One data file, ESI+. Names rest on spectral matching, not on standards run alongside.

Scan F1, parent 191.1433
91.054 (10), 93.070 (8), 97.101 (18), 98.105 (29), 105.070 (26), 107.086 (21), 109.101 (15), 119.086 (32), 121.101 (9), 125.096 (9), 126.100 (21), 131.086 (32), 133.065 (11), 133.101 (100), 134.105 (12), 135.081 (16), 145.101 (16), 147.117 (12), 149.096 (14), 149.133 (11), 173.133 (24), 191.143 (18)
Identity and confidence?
The ion is C13H19O+. Elutes at 3.0 min.
Peak assignments: 91.054 C7H7+; 93.070 C7H9+; 97.101 C7H13+; 105.070 C8H9+; 107.086 C8H11+; 109.101 C8H13+; 119.086 C9H11+; 121.101 C9H13+; 125.096 C8H13O+; 131.086 C10H11+; 133.065 C9H9O+; 133.101 C10H13+; 135.081 C9H11O+; 145.101 C11H13+; 147.117 C11H15+; 149.096 C10H13O+; 149.133 C11H17+; 173.133 C13H17+; 191.143 precursor

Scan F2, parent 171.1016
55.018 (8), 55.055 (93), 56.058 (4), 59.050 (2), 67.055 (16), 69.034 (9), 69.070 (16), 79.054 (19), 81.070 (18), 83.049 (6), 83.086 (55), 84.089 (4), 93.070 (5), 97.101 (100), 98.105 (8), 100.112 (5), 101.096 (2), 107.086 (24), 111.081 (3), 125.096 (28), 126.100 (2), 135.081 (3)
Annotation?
The ion is C9H15O3+. Likely class: Lactones. Elutes at 3.0 min.
Peak assignments: 55.018 C3H3O+; 55.055 C4H7+; 67.055 C5H7+; 69.034 C4H5O+; 69.070 C5H9+; 79.054 C6H7+; 81.070 C6H9+; 83.049 C5H7O+; 83.086 C6H11+; 93.070 C7H9+; 97.101 C7H13+; 107.086 C8H11+; 125.096 C8H13O+

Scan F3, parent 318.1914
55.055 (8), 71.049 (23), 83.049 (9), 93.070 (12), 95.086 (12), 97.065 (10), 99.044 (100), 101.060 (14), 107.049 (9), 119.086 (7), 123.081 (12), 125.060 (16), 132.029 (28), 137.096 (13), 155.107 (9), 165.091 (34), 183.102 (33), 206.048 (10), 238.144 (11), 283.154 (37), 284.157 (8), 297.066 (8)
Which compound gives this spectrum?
The ion is C15H28NO6+. Elutes at 3.0 min.
Peak assignments: 55.055 C4H7+; 71.049 C4H7O+; 83.049 C5H7O+; 93.070 C7H9+; 95.086 C7H11+; 97.065 C6H9O+; 99.044 C5H7O2+; 101.060 C5H9O2+; 107.049 C7H7O+; 119.086 C9H11+; 123.081 C8H11O+; 125.060 C7H9O2+; 137.096 C9H13O+; 155.107 C9H15O2+; 165.091 C10H13O2+; 183.102 C10H15O3+; 238.144 C13H20NO3+; 283.154 C15H23O5+

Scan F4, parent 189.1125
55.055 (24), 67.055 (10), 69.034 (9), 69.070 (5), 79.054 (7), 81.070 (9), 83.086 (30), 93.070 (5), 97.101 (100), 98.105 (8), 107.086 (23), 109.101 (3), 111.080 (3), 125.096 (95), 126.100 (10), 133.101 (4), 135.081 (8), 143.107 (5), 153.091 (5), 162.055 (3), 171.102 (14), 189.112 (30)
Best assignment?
Level 2: Azelaic acid | C9H16O4 | [M+H]+ | C(CCCCC(=O)O)CCC(=O)O Lipid shorthand: FA 9:1;O2. A positional isomer or stereoisomer could give the same spectrum. Compound class: Lipids and lipid-like molecules > Fatty Acyls. Elutes at 3.1 min.
Peak assignments: 55.055 C4H7+; 67.055 C5H7+; 69.034 C4H5O+; 69.070 C5H9+; 79.054 C6H7+; 81.070 C6H9+; 83.086 C6H11+; 93.070 C7H9+; 97.101 C7H13+; 107.086 C8H11+; 109.101 C8H13+; 111.080 C7H11O+; 125.096 C8H13O+; 135.081 C9H11O+; 143.107 C8H15O2+; 153.091 C9H13O2+; 171.102 C9H15O3+; 189.112 precursor

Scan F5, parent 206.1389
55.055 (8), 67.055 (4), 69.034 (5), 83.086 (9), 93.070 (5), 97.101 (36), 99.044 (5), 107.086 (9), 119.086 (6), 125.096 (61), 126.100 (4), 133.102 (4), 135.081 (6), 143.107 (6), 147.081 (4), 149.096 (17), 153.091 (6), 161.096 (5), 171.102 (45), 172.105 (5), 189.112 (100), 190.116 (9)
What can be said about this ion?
C9H20NO4+; most likely C9H16O4 as [M+NH4]+. No structure assigned. Elutes at 3.1 min.
Chance of each structure for C9H16O4 [M+NH4]+: Azelaic acid, O=C(O)CCCCCCCC(=O)O, p=24%; none of these, p=76%
Peak assignments: 55.055 C4H7+; 67.055 C5H7+; 69.034 C4H5O+; 83.086 C6H11+; 93.070 C7H9+; 97.101 C7H13+; 99.044 C5H7O2+; 107.086 C8H11+; 125.096 C8H13O+; 135.081 C9H11O+; 143.107 C8H15O2+; 153.091 C9H13O2+; 171.102 C9H15O3+; 189.112 C9H17O4+

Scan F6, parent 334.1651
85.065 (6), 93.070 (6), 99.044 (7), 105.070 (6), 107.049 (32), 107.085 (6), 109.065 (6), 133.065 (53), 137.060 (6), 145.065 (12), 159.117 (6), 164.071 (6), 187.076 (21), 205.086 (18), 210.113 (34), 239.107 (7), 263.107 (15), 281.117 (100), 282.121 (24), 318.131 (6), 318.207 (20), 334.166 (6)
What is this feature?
The ion is C18H24NO5+. Elutes at 3.1 min.
Peak assignments: 85.065 C5H9O+; 93.070 C7H9+; 99.044 C5H7O2+; 105.070 C8H9+; 107.049 C7H7O+; 107.085 C8H11+; 109.065 C7H9O+; 133.065 C9H9O+; 137.060 C8H9O2+; 145.065 C10H9O+; 159.117 C12H15+; 164.071 C9H10NO2+; 187.076 C12H11O2+; 205.086 C12H13O3+; 210.113 C11H16NO3+; 239.107 C16H15O2+; 263.107 C18H15O2+; 281.117 C18H17O3+; 334.166 precursor

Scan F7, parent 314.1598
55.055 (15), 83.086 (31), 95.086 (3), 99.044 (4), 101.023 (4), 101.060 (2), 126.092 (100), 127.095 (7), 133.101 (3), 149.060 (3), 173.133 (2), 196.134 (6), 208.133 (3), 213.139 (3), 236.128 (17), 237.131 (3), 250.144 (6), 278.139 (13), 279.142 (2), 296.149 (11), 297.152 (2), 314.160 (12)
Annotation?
The ion is C15H24NO6+. Likely class: Carboxylic acids and derivatives. Elutes at 3.1 min.
Peak assignments: 55.055 C4H7+; 83.086 C6H11+; 99.044 C5H7O2+; 126.092 C7H12NO+; 196.134 C11H18NO2+; 236.128 C13H18NO3+; 250.144 C14H20NO3+; 278.139 C15H20NO4+; 296.149 C15H22NO5+; 314.160 precursor

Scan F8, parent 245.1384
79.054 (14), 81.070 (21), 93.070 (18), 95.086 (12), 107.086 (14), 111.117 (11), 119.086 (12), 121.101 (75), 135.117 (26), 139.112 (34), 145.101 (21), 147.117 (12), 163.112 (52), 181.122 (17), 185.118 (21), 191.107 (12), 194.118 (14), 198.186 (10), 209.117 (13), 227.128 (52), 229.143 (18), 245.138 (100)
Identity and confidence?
The ion is C12H21O5+. Elutes at 3.1 min.
Peak assignments: 79.054 C6H7+; 81.070 C6H9+; 93.070 C7H9+; 95.086 C7H11+; 107.086 C8H11+; 111.117 C8H15+; 119.086 C9H11+; 121.101 C9H13+; 135.117 C10H15+; 139.112 C9H15O+; 145.101 C11H13+; 147.117 C11H15+; 163.112 C11H15O+; 181.122 C11H17O2+; 185.118 C10H17O3+; 191.107 C12H15O2+; 209.117 C12H17O3+; 227.128 C12H19O4+; 245.138 precursor

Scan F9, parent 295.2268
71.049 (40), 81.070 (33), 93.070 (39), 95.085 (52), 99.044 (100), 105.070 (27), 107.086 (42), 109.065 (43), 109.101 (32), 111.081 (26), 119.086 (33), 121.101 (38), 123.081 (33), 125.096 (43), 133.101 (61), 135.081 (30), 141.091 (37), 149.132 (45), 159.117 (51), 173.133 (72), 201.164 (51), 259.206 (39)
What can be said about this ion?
The ion is C18H31O3+. Elutes at 3.1 min.
Peak assignments: 71.049 C4H7O+; 81.070 C6H9+; 93.070 C7H9+; 95.085 C7H11+; 99.044 C5H7O2+; 105.070 C8H9+; 107.086 C8H11+; 109.065 C7H9O+; 109.101 C8H13+; 111.081 C7H11O+; 119.086 C9H11+; 121.101 C9H13+; 123.081 C8H11O+; 125.096 C8H13O+; 133.101 C10H13+; 135.081 C9H11O+; 141.091 C8H13O2+; 149.132 C11H17+; 159.117 C12H15+; 201.164 C15H21+; 259.206 C18H27O+

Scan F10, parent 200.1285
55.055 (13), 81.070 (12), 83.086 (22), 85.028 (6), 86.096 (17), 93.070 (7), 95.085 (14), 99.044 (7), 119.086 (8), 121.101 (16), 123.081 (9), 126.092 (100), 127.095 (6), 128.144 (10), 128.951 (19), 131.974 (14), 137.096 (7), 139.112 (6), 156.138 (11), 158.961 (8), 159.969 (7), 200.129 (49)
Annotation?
The ion is C10H18NO3+. Elutes at 3.1 min.
Peak assignments: 55.055 C4H7+; 81.070 C6H9+; 83.086 C6H11+; 85.028 C4H5O2+; 86.096 C5H12N+; 93.070 C7H9+; 95.085 C7H11+; 99.044 C5H7O2+; 119.086 C9H11+; 121.101 C9H13+; 123.081 C8H11O+; 126.092 C7H12NO+; 128.144 C8H18N+; 137.096 C9H13O+; 139.112 C9H15O+; 156.138 C9H18NO+; 200.129 precursor

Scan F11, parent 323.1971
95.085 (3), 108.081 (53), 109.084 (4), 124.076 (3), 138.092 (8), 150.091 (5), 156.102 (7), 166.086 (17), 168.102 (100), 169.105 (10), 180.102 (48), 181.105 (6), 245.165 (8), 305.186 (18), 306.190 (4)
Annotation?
Tentative composition C17H27N2O4+. Elutes at 3.1 min.
Peak assignments: 108.081 C7H10N+; 138.092 C8H12NO+; 150.091 C9H12NO+; 156.102 C8H14NO2+; 166.086 C9H12NO2+; 168.102 C9H14NO2+; 180.102 C10H14NO2+; 245.165 C15H21N2O+; 305.186 C17H25N2O3+

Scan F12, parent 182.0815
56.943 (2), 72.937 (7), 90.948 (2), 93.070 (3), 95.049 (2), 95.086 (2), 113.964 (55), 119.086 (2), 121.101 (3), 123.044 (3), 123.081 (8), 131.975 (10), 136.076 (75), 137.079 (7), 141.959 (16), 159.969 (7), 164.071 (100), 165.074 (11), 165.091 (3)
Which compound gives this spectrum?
C9H12NO3+; most likely C9H11NO3 as [M+H]+. No structure assigned. Elutes at 3.1 min.
Peak assignments: 123.081 C8H11O+; 136.076 C8H10NO+; 164.071 C9H10NO2+

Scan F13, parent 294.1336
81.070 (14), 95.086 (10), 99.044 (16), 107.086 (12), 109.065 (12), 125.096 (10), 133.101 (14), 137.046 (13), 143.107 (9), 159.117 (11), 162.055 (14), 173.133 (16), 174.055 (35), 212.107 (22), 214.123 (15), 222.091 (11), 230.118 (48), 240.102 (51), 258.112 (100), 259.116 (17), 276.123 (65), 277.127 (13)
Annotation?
C15H20NO5+; most likely C15H19NO5 as [M+H]+. No structure assigned. Elutes at 3.1 min.
Peak assignments: 81.070 C6H9+; 95.086 C7H11+; 99.044 C5H7O2+; 107.086 C8H11+; 109.065 C7H9O+; 125.096 C8H13O+; 133.101 C10H13+; 143.107 C8H15O2+; 159.117 C12H15+; 162.055 C9H8NO2+; 173.133 C13H17+; 174.055 C10H8NO2+; 212.107 C14H14NO+; 214.123 C14H16NO+; 222.091 C15H12NO+; 230.118 C14H16NO2+; 240.102 C15H14NO2+; 258.112 C15H16NO3+; 276.123 C15H18NO4+

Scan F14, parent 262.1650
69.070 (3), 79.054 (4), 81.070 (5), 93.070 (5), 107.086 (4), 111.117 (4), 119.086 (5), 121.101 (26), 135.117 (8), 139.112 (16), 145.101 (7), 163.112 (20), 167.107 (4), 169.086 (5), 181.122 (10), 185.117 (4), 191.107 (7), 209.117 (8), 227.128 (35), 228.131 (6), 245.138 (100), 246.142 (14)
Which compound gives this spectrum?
The ion is C12H24NO5+. Elutes at 3.1 min.
Peak assignments: 81.070 C6H9+; 93.070 C7H9+; 107.086 C8H11+; 119.086 C9H11+; 121.101 C9H13+; 135.117 C10H15+; 139.112 C9H15O+; 145.101 C11H13+; 163.112 C11H15O+; 167.107 C10H15O2+; 169.086 C9H13O3+; 181.122 C11H17O2+; 185.117 C10H17O3+; 191.107 C12H15O2+; 209.117 C12H17O3+; 227.128 C12H19O4+; 245.138 C12H21O5+

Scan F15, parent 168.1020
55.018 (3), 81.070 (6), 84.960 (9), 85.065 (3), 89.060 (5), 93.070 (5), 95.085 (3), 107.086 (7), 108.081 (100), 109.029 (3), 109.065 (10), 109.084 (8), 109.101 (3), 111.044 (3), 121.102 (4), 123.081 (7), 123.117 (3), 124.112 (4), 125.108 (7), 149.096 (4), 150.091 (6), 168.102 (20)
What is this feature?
The ion is C9H14NO2+. Elutes at 3.1 min.
Peak assignments: 81.070 C6H9+; 93.070 C7H9+; 107.086 C8H11+; 108.081 C7H10N+; 109.065 C7H9O+; 123.081 C8H11O+; 124.112 C8H14N+; 150.091 C9H12NO+; 168.102 precursor

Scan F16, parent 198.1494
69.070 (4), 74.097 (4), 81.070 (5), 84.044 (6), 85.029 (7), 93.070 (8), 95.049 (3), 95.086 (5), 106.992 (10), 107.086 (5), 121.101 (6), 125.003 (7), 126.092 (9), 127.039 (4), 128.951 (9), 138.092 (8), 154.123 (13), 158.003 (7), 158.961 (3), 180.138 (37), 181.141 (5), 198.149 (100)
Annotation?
The ion is C11H20NO2+. Elutes at 3.1 min.
Peak assignments: 69.070 C5H9+; 74.097 C4H12N+; 81.070 C6H9+; 84.044 C4H6NO+; 85.029 C4H5O2+; 93.070 C7H9+; 95.049 C6H7O+; 95.086 C7H11+; 107.086 C8H11+; 121.101 C9H13+; 126.092 C7H12NO+; 138.092 C8H12NO+; 154.123 C9H16NO+; 180.138 C11H18NO+; 198.149 precursor

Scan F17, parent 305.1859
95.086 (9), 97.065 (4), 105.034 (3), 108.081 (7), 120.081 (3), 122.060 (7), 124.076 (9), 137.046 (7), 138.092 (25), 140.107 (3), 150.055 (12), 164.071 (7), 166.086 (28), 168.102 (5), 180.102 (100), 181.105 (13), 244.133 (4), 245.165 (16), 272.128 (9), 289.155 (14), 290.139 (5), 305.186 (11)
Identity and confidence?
The ion is C17H25N2O3+. Elutes at 3.2 min.
Peak assignments: 95.086 C7H11+; 97.065 C6H9O+; 108.081 C7H10N+; 122.060 C7H8NO+; 124.076 C7H10NO+; 138.092 C8H12NO+; 150.055 C8H8NO2+; 164.071 C9H10NO2+; 166.086 C9H12NO2+; 168.102 C9H14NO2+; 180.102 C10H14NO2+; 244.133 C15H18NO2+; 245.165 C15H21N2O+; 289.155 C16H21N2O3+; 305.186 precursor

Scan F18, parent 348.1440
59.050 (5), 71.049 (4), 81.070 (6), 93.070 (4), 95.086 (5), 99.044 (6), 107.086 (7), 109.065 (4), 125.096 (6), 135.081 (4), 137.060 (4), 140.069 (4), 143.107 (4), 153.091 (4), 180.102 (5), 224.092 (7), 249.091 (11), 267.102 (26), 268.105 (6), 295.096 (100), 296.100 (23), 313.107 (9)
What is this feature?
C18H22NO6+; most likely C18H18O6 as [M+NH4]+. No structure assigned. Elutes at 3.2 min.
Chance of each structure for C18H18O6 [M+NH4]+: O=C(O)CCc1ccc(O)c(-c2cc(CCC(=O)O)ccc2O)c1, p=20%; 2,2-bis(3-hydroxyphenyl)hexanedioic acid, O=C(O)CCCC(C(=O)O)(c1cccc(O)c1)c1cccc(O)c1, p=5%; none of these, p=75%
Peak assignments: 59.050 C3H7O+; 81.070 C6H9+; 93.070 C7H9+; 95.086 C7H11+; 99.044 C5H7O2+; 107.086 C8H11+; 125.096 C8H13O+; 180.102 C10H14NO2+; 224.092 C11H14NO4+; 249.091 C17H13O2+; 267.102 C17H15O3+; 295.096 C18H15O4+; 313.107 C18H17O5+

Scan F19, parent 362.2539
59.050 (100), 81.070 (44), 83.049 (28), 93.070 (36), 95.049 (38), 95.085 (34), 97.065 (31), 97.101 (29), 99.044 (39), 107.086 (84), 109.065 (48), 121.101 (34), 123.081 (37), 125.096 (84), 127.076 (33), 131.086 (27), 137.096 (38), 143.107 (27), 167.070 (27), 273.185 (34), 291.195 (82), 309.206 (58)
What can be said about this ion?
The ion is C18H36NO6+. Elutes at 3.2 min.
Peak assignments: 59.050 C3H7O+; 81.070 C6H9+; 83.049 C5H7O+; 93.070 C7H9+; 95.049 C6H7O+; 95.085 C7H11+; 97.065 C6H9O+; 97.101 C7H13+; 99.044 C5H7O2+; 107.086 C8H11+; 109.065 C7H9O+; 121.101 C9H13+; 123.081 C8H11O+; 125.096 C8H13O+; 127.076 C7H11O2+; 131.086 C10H11+; 137.096 C9H13O+; 143.107 C8H15O2+; 167.070 C9H11O3+; 273.185 C18H25O2+; 291.195 C18H27O3+; 309.206 C18H29O4+

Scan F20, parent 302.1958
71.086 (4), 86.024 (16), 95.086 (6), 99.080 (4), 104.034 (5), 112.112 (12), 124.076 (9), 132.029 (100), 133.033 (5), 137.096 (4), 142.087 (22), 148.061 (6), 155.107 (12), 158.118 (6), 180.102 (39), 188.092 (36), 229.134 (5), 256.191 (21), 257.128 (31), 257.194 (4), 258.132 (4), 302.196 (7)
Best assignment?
C15H28NO5+; most likely C15H27NO5 as [M+H]+. No structure assigned. Likely class: Carboxylic acids and derivatives. Elutes at 3.2 min.
Peak assignments: 86.024 C3H4NO2+; 95.086 C7H11+; 99.080 C6H11O+; 104.034 C3H6NO3+; 112.112 C7H14N+; 124.076 C7H10NO+; 132.029 C4H6NO4+; 142.087 C7H12NO2+; 148.061 C5H10NO4+; 155.107 C9H15O2+; 158.118 C8H16NO2+; 188.092 C8H14NO4+; 256.191 C14H26NO3+; 302.196 precursor

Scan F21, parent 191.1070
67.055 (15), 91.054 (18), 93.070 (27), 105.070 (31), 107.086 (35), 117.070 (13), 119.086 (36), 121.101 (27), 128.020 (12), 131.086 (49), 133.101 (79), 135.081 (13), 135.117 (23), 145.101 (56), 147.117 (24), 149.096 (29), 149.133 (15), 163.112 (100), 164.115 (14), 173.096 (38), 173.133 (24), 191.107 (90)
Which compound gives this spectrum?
The ion is C12H15O2+. Elutes at 3.2 min.
Peak assignments: 67.055 C5H7+; 91.054 C7H7+; 93.070 C7H9+; 105.070 C8H9+; 107.086 C8H11+; 117.070 C9H9+; 119.086 C9H11+; 121.101 C9H13+; 131.086 C10H11+; 133.101 C10H13+; 135.081 C9H11O+; 135.117 C10H15+; 145.101 C11H13+; 147.117 C11H15+; 149.096 C10H13O+; 163.112 C11H15O+; 173.096 C12H13O+; 191.107 precursor

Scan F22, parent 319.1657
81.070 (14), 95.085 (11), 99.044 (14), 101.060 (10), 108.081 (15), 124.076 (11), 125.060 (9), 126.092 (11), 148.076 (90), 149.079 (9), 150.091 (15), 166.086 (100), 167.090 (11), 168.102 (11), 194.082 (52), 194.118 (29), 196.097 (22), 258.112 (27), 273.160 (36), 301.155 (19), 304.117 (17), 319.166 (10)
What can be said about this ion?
C17H23N2O4+; most likely C17H22N2O4 as [M+H]+. No structure assigned. Elutes at 3.2 min.
Peak assignments: 81.070 C6H9+; 95.085 C7H11+; 99.044 C5H7O2+; 101.060 C5H9O2+; 108.081 C7H10N+; 124.076 C7H10NO+; 125.060 C7H9O2+; 126.092 C7H12NO+; 148.076 C9H10NO+; 150.091 C9H12NO+; 166.086 C9H12NO2+; 168.102 C9H14NO2+; 194.082 C10H12NO3+; 194.118 C11H16NO2+; 196.097 C10H14NO3+; 258.112 C15H16NO3+; 273.160 C16H21N2O2+; 301.155 C17H21N2O3+; 319.166 precursor

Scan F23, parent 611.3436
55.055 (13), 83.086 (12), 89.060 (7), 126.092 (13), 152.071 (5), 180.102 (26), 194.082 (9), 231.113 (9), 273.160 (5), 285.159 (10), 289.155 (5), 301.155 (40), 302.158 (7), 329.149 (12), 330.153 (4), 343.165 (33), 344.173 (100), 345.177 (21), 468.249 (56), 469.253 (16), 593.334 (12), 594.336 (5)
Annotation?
C33H47N4O7+; most likely C33H46N4O7 as [M+H]+. No structure assigned. Likely class: Tetrapyrroles and derivatives. Elutes at 3.3 min.
Peak assignments: 55.055 C4H7+; 83.086 C6H11+; 126.092 C7H12NO+; 152.071 C8H10NO2+; 180.102 C10H14NO2+; 194.082 C10H12NO3+; 231.113 C13H15N2O2+; 273.160 C16H21N2O2+; 285.159 C17H21N2O2+; 289.155 C16H21N2O3+; 301.155 C17H21N2O3+; 329.149 C18H21N2O4+; 343.165 C19H23N2O4+; 344.173 C19H24N2O4+•; 468.249 C26H34N3O5+; 593.334 C33H45N4O6+

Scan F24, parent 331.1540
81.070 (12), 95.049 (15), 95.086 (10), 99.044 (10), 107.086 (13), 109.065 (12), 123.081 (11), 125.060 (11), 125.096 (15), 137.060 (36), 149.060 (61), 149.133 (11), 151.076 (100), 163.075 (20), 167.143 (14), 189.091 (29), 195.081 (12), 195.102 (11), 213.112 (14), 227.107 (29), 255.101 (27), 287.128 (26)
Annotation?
The ion is C19H23O5+. Elutes at 3.3 min.
Peak assignments: 81.070 C6H9+; 95.049 C6H7O+; 95.086 C7H11+; 99.044 C5H7O2+; 107.086 C8H11+; 109.065 C7H9O+; 123.081 C8H11O+; 125.060 C7H9O2+; 125.096 C8H13O+; 137.060 C8H9O2+; 149.060 C9H9O2+; 149.133 C11H17+; 151.076 C9H11O2+; 163.075 C10H11O2+; 167.143 C11H19O+; 189.091 C12H13O2+; 195.081 C14H11O+; 195.102 C11H15O3+; 213.112 C11H17O4+; 227.107 C15H15O2+; 255.101 C16H15O3+; 287.128 C17H19O4+

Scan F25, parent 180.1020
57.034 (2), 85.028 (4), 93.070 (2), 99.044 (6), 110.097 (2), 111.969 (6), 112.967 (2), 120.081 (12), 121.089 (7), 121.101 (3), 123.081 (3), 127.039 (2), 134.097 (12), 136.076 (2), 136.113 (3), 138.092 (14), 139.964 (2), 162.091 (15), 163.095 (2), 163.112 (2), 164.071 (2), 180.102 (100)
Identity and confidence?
The ion is C10H14NO2+. Possibly formed in the source. Elutes at 3.3 min.
Peak assignments: 57.034 C3H5O+; 85.028 C4H5O2+; 93.070 C7H9+; 99.044 C5H7O2+; 110.097 C7H12N+; 120.081 C8H10N+; 121.089 C8H11N+•; 121.101 C9H13+; 123.081 C8H11O+; 134.097 C9H12N+; 136.076 C8H10NO+; 136.113 C9H14N+; 138.092 C8H12NO+; 162.091 C10H12NO+; 164.071 C9H10NO2+; 180.102 precursor

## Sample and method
Organism or sample type: Homo sapiens
Instrument: Q Exactive
Study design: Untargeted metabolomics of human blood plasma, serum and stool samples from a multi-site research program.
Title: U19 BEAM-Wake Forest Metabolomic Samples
